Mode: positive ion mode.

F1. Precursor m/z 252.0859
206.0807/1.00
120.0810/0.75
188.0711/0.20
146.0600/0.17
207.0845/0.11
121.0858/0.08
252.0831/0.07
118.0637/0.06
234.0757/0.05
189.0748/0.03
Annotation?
The ion is C12H14NO5+. Likely class: Carboxylic acids and derivatives. Estimated probability 1.00. Retention time: 1.9 min.
Peak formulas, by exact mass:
234.0757: C12H12NO4+ (loss of H2O)
206.0807: C11H12NO3+ (loss of CH2O2)
188.0711: C11H10NO2+ (loss of CH2O2 + H2O)
146.0600: C9H8NO+ (loss of C3H6O4)
120.0810: C8H10N+ (loss of C4H4O5)

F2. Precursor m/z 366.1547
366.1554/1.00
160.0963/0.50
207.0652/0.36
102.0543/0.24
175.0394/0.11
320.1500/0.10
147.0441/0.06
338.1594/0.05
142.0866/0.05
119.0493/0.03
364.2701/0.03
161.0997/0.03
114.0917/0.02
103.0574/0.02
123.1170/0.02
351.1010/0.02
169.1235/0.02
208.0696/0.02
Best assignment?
Likely formula C18H23NO7 ([M+H]+, ion C18H24NO7+). Estimated probability 0.72. Retention time: 1.9 min.
Possible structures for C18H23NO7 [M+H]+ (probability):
COc1cc(C=CC(=O)OC2CC(C(=O)[O-])[N+](C)(C)C2)cc(OC)c1O (in silico) (15%)
COc1cc(C=CC(=O)OC2CCN(C)C(C(=O)O)C2)cc(OC)c1O (in silico) (3%)
not listed (82%)
Peak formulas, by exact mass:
366.1554: C18H24NO7+ precursor
338.1594: C17H24NO6+ (loss of CO)
320.1500: C17H22NO5+ (loss of CH2O2)
207.0652: C11H11O4+ (loss of C7H13NO3)
175.0394: C10H7O3+ (loss of C8H17NO4)
160.0963: C7H14NO3+
147.0441: C9H7O2+
142.0866: C7H12NO2+
119.0493: C8H7O+
114.0917: C6H12NO+
102.0543: C4H8NO2+

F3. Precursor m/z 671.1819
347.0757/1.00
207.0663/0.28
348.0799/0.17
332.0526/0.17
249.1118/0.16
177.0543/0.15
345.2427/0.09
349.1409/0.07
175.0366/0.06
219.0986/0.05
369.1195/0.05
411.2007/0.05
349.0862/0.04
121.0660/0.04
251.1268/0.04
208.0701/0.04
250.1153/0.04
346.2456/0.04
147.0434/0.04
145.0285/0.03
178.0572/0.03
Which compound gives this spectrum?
Likely formula C29H34O18 ([M+H]+, ion C29H35O18+). Estimated probability 0.98. Retention time: 2.3 min.
Peak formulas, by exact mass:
411.2007: C21H31O8+
347.0757: C17H15O8+
332.0526: C16H12O8+•
251.1268: C14H19O4+
249.1118: C14H17O4+
177.0543: C10H9O3+

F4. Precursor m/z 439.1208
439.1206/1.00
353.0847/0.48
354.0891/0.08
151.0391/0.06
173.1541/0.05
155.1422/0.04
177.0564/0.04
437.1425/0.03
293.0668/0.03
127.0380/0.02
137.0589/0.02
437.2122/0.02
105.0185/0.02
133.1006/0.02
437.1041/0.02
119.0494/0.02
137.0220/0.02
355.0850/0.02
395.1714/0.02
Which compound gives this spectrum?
Likely formula C18H24O11 ([M+Na]+, ion C18H24NaO11+). Estimated probability 0.92. Retention time: 2.3 min.
Possible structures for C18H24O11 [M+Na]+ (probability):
COc1cc(C(=O)OCC2OC(OC(C)(C)C(=O)O)C(O)C(O)C2O)ccc1O (in silico) (22%)
not listed (78%)
Peak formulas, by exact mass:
439.1206: C18H24NaO11+ precursor
353.0847: C14H18NaO9+ (loss of C4H6O2)
173.1541: C10H21O2+
155.1422: C10H19O+
151.0391: C8H7O3+
137.0589: C8H9O2+
127.0380: C6H7O3+

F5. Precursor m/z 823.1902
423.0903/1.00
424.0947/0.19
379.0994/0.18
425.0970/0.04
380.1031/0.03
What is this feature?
The ion is C34H40NaO22+. Estimated probability 0.96. Retention time: 2.4 min.
Peak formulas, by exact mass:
379.0994: C16H20NaO9+

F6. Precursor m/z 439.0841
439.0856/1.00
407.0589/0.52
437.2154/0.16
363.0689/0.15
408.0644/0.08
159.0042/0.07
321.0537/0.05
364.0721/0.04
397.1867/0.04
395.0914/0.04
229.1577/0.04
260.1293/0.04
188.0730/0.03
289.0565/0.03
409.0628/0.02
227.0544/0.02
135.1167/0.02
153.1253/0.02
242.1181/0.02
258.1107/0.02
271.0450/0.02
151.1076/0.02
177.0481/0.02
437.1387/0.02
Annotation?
Likely formula C17H20O12 ([M+Na]+, ion C17H20NaO12+). Estimated probability 0.97. Retention time: 2.5 min.
Peak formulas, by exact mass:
439.0856: C17H20NaO12+ precursor
407.0589: C16H16NaO11+ (loss of CH4O)
363.0689: C15H16NaO9+ (loss of C2H4O3)
227.0544: C10H11O6+
159.0042: C7H4NaO3+
135.1167: C10H15+

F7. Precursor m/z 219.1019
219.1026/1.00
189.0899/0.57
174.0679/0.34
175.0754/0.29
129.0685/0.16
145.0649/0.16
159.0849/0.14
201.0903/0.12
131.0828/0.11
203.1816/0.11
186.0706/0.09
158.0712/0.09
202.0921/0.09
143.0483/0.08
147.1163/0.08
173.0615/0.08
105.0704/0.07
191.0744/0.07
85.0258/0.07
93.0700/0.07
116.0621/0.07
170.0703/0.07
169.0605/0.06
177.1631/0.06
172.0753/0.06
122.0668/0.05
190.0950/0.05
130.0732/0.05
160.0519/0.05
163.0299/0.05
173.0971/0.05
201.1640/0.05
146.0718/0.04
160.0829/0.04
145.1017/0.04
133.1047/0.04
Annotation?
The ion is C13H15O3+. Estimated probability 1.00. Retention time: 2.6 min.
Possible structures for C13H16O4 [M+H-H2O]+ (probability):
CC(=O)c1ccc2c(c1)C(O)C(C(C)(C)O)O2 (10%)
not listed (90%)
Peak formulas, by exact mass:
219.1026: C13H15O3+ precursor
201.0903: C13H13O2+ (loss of H2O)
189.0899: C12H13O2+ (loss of CH2O)
175.0754: C11H11O2+ (loss of C2H4O)
174.0679: C11H10O2+•
147.1163: C11H15+ (loss of C2O3)
145.1017: C11H13+ (loss of C2H2O3)
145.0649: C10H9O+ (loss of C3H6O2)
143.0483: C10H7O+ (loss of C3H8O2)
116.0621: C9H8+•
105.0704: C8H9+ (loss of C5H6O3)
93.0700: C7H9+ (loss of C6H6O3)

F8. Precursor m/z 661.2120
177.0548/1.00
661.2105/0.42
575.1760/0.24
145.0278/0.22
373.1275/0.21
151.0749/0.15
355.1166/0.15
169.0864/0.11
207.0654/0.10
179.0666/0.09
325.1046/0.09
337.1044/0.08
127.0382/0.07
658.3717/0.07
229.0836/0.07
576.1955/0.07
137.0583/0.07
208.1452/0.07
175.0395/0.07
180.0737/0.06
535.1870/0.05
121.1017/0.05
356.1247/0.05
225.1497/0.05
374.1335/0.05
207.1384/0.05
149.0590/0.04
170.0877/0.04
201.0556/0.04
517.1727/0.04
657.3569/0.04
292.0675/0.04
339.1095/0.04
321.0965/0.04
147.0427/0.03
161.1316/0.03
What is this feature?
The ion is C32H37O15+. Estimated probability 0.98. Retention time: 2.6 min.
Peak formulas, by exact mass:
661.2105: C32H37O15+ precursor
575.1760: C28H31O13+ (loss of C4H6O2)
373.1275: C20H21O7+
355.1166: C20H19O6+
207.1384: C13H19O2+
207.0654: C11H11O4+
177.0548: C10H9O3+
175.0395: C10H7O3+
169.0864: C9H13O3+
151.0749: C9H11O2+
149.0590: C9H9O2+
145.0278: C9H5O2+
127.0382: C6H7O3+
121.1017: C9H13+

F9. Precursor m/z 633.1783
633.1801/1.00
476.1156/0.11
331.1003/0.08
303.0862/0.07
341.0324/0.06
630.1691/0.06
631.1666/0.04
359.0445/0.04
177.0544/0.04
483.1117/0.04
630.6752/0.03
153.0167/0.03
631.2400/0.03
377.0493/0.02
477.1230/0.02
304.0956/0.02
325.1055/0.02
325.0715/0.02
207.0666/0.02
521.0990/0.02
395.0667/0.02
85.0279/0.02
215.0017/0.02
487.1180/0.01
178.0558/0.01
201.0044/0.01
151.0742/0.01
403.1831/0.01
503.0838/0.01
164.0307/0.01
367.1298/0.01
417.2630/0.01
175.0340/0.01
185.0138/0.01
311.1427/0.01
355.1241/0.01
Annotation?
Hesperidin, COc1ccc(C2CC(=O)c3c(O)cc(OC4OC(COC5OC(C)C(O)C(O)C5O)C(O)C(O)C4O)cc3O2)cc1O or a close isomer (C28H34O15, [M+Na]+). Likely class: Flavonoids. Estimated probability 0.93. Retention time: 2.8 min.
Possible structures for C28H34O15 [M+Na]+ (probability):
Hesperidin, COc1ccc(C2CC(=O)c3c(O)cc(OC4OC(COC5OC(C)C(O)C(O)C5O)C(O)C(O)C4O)cc3O2)cc1O (36%)
Clematin, COc1cc(C2CC(=O)c3c(O)cc(OC4OC(COC5OC(C)C(O)C(O)C5O)C(O)C(O)C4O)cc3O2)ccc1O (11%)
Neohesperidin, COc1ccc(C2CC(=O)c3c(O)cc(OC4OC(CO)C(O)C(O)C4OC4OC(C)C(O)C(O)C4O)cc3O2)cc1O (7%)
COc1cc(C2CC(=O)c3c(O)cc(OC4OC(CO)C(O)C(O)C4OC4OC(C)C(O)C(O)C4O)cc3O2)ccc1O (5%)
COc1ccc(C2CC(=O)c3c(O)cc(OC4OC(C(O)C5OC(C)C(O)C(O)C5O)C(O)C(O)C4O)cc3O2)cc1O (3%)
not listed (38%)
Peak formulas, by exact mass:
633.1801: C28H34NaO15+ precursor
477.1230: C19H25O14+ (loss of C9H9NaO)
476.1156: C19H24O14+•
377.0493: C17H13O10+
359.0445: C10H15O14+
355.1241: C13H23O11+
341.0324: C8H14NaO13+
331.1003: C12H20NaO9+
325.1055: C17H18NaO5+
325.0715: C18H13O6+
311.1427: C23H19O+
303.0862: C16H15O6+
177.0544: C10H9O3+
85.0279: C4H5O2+

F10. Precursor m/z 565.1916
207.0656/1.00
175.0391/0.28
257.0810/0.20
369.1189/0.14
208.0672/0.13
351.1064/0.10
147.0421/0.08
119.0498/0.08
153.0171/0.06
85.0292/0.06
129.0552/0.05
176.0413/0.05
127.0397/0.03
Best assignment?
Likely formula C27H32O13 ([M+H]+, ion C27H33O13+). Estimated probability 0.95. Retention time: 3.4 min.
Peak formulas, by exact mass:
369.1189: C17H21O9+ (loss of C10H12O4)
351.1064: C17H19O8+
257.0810: C15H13O4+
207.0656: C11H11O4+
175.0391: C10H7O3+
129.0552: C6H9O3+
119.0498: C8H7O+
85.0292: C4H5O2+

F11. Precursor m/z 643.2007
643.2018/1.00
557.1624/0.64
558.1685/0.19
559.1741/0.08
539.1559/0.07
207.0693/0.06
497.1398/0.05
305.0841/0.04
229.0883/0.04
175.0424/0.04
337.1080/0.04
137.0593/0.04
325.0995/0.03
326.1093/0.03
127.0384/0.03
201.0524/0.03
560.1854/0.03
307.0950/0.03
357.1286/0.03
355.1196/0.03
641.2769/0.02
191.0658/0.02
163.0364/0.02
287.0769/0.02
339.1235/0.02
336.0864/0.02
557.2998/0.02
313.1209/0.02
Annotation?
Level 3: C30H36O14 | [M+Na]+ | COc1cc(C2Oc3c(OC)cc(C=CC(=O)OCC4OC(OC(C)(C)C(=O)O)C(O)C(O)C4O)cc3C2CO)ccc1O or isomer. Retention time: 3.5 min.
Peak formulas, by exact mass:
643.2018: C30H36NaO14+ precursor
557.1624: C26H30NaO12+ (loss of C4H6O2)
539.1559: C28H27O11+ (loss of C2H9NaO3)
497.1398: C24H26NaO10+ (loss of C6H10O4)
337.1080: C20H17O5+
305.0841: C10H18NaO9+
201.0524: C10H10NaO3+
137.0593: C8H9O2+

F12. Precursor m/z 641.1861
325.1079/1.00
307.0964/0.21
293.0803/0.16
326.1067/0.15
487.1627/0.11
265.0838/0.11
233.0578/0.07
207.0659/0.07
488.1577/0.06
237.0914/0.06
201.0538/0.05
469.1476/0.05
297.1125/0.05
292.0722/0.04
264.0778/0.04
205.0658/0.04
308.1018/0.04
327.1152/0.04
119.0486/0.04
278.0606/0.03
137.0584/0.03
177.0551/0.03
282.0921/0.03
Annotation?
The ion is C32H33O14+. Estimated probability 0.91. Retention time: 3.7 min.
Peak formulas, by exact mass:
469.1476: C25H25O9+ (loss of C7H8O5)
325.1079: C19H17O5+
307.0964: C19H15O4+
297.1125: C18H17O4+
293.0803: C18H13O4+
237.0914: C16H13O2+
207.0659: C11H11O4+
201.0538: C12H9O3+

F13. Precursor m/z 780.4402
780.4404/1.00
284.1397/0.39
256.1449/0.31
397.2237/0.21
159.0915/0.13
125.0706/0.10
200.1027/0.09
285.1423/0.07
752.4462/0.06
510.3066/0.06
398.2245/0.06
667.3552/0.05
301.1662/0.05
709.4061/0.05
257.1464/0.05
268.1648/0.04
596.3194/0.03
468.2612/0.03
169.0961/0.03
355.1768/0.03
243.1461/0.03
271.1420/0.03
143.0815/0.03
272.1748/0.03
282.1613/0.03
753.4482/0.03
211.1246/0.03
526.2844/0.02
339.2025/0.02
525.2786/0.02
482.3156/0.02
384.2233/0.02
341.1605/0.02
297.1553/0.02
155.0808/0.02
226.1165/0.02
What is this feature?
Likely formula C39H57N9O8 ([M+H]+, ion C39H58N9O8+). Likely class: Carboxylic acids and derivatives. Estimated probability 0.97. Retention time: 4.8 min.
Peak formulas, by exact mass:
780.4404: C39H58N9O8+ precursor
752.4462: C38H58N9O7+ (loss of CO)
667.3552: C33H47N8O7+ (loss of C6H11NO)
482.3156: C32H40N3O+
397.2237: C22H29N4O3+
384.2233: C17H30N5O5+
355.1768: C19H23N4O3+
301.1662: C16H21N4O2+
284.1397: C16H18N3O2+
272.1748: C16H22N3O+
271.1420: C12H15N8+
268.1648: C13H22N3O3+
256.1449: C15H18N3O+
200.1027: C8H14N3O3+
159.0915: C10H11N2+
155.0808: C7H11N2O2+
143.0815: C6H11N2O2+
125.0706: C6H9N2O+

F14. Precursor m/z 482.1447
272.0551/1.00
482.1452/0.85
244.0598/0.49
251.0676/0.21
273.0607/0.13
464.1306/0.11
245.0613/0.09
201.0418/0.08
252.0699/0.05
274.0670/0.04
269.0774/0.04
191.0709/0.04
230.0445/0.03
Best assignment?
Likely formula C25H23NO9 ([M+H]+, ion C25H24NO9+). Estimated probability 0.94. Retention time: 5.2 min.
Peak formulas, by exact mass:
482.1452: C25H24NO9+ precursor
272.0551: C14H10NO5+
244.0598: C13H10NO4+

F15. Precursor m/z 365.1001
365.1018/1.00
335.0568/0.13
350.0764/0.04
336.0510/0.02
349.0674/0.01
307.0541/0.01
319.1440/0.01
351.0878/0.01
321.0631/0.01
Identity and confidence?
[M+Na]+ of zapotin (C19H18O6); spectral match. c12ccc(OC)c(OC)c1c(=O)cc(-c1c(OC)cccc1OC)o2. Retention time: 5.3 min.
Peak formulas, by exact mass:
365.1018: C19H18NaO6+ precursor
350.0764: C18H15NaO6+•
349.0674: C18H14NaO6+ (loss of CH4)

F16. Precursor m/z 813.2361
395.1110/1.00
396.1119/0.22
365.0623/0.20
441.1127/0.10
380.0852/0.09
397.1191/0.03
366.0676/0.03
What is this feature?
Unassigned. Retention time: 5.7 min.

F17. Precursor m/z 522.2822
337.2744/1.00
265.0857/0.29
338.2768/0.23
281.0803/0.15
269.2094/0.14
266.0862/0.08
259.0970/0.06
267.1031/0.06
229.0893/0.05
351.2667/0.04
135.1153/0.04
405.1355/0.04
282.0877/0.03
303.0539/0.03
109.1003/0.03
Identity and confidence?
The ion is C24H45NO9P+. Estimated probability 0.99. Retention time: 6.7 min.
Peak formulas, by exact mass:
351.2667: C18H40O4P+ (loss of C6H5NO5)
337.2744: C21H37O3+ (loss of C3H8NO6P)
281.0803: C17H13O4+
265.0857: C17H13O3+
259.0970: C15H15O4+

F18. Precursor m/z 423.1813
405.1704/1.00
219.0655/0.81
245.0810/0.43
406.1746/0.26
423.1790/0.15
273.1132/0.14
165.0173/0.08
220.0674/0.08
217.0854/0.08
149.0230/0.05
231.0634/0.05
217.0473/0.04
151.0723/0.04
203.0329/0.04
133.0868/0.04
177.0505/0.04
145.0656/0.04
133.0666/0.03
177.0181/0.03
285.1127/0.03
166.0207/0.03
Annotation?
Likely formula C25H26O6 ([M+H]+, ion C25H27O6+). Likely class: Flavonoids. Estimated probability 0.98. Retention time: 7.2 min.
Possible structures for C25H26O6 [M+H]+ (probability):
C=C(C)C(O)Cc1cc(C2CC(=O)c3c(O)cc4c(c3O2)C=CC(C)(C)O4)ccc1O (in silico) (15%)
not listed (85%)
Peak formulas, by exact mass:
423.1790: C25H27O6+ precursor
405.1704: C25H25O5+ (loss of H2O)
245.0810: C14H13O4+ (loss of C11H14O2)
219.0655: C12H11O4+
217.0854: C13H13O3+
165.0173: C8H5O4+
149.0230: C8H5O3+

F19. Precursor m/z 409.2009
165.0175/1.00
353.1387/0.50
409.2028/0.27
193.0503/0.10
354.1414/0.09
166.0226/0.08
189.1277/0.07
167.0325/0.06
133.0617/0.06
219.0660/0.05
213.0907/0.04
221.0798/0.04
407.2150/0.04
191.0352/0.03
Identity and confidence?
Likely formula C25H28O5 ([M+H]+, ion C25H29O5+). Estimated probability 0.93. Retention time: 7.4 min.
Possible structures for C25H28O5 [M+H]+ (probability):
CC(C)=CCc1cc(C2COc3cc(O)c(CC=C(C)C)c(O)c3C2=O)ccc1O (15%)
Euchrenone a16, CC(C)=CCc1c(O)cc(O)c2c1OC(c1ccc3c(c1)CCC(C)(C)O3)CC2=O (7%)
Euchrestaflavanone A, CC(C)=CCc1cc(C2CC(=O)c3c(O)cc(O)c(CC=C(C)C)c3O2)ccc1O (7%)
not listed (71%)
Peak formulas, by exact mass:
409.2028: C25H29O5+ precursor
353.1387: C21H21O5+ (loss of C4H8)
213.0907: C14H13O2+ (loss of C11H16O3)
193.0503: C10H9O4+
189.1277: C13H17O+
165.0175: C8H5O4+

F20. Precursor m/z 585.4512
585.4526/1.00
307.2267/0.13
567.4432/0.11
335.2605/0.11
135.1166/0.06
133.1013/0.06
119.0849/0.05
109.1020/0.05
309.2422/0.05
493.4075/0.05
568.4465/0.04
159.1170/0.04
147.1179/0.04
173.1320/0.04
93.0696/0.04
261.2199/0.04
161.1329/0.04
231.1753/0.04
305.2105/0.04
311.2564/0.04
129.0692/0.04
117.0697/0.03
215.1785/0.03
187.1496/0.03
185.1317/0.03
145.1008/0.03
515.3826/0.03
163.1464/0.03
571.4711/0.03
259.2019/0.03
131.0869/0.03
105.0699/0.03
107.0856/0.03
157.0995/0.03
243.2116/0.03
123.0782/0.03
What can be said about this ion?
Best ion formula, uncertain: C37H61O5+. Retention time: 11.3 min.
Peak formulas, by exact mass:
585.4526: C37H61O5+ precursor
309.2422: C19H33O3+
307.2267: C19H31O3+
305.2105: C19H29O3+
215.1785: C16H23+
185.1317: C14H17+
173.1320: C13H17+
161.1329: C12H17+
159.1170: C12H15+
145.1008: C11H13+
135.1166: C10H15+
133.1013: C10H13+
129.0692: C10H9+
119.0849: C9H11+
117.0697: C9H9+
109.1020: C8H13+
107.0856: C8H11+
105.0699: C8H9+
93.0696: C7H9+

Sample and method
Source: Citrus sinensis
Instrument: maXis 4G
Preparation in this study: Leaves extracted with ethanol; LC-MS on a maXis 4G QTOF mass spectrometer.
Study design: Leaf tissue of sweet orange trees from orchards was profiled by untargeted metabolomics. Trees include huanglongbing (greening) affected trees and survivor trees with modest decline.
Method: maXis 4G LC-MS
Extract: ethanol
Material: leaf
Study: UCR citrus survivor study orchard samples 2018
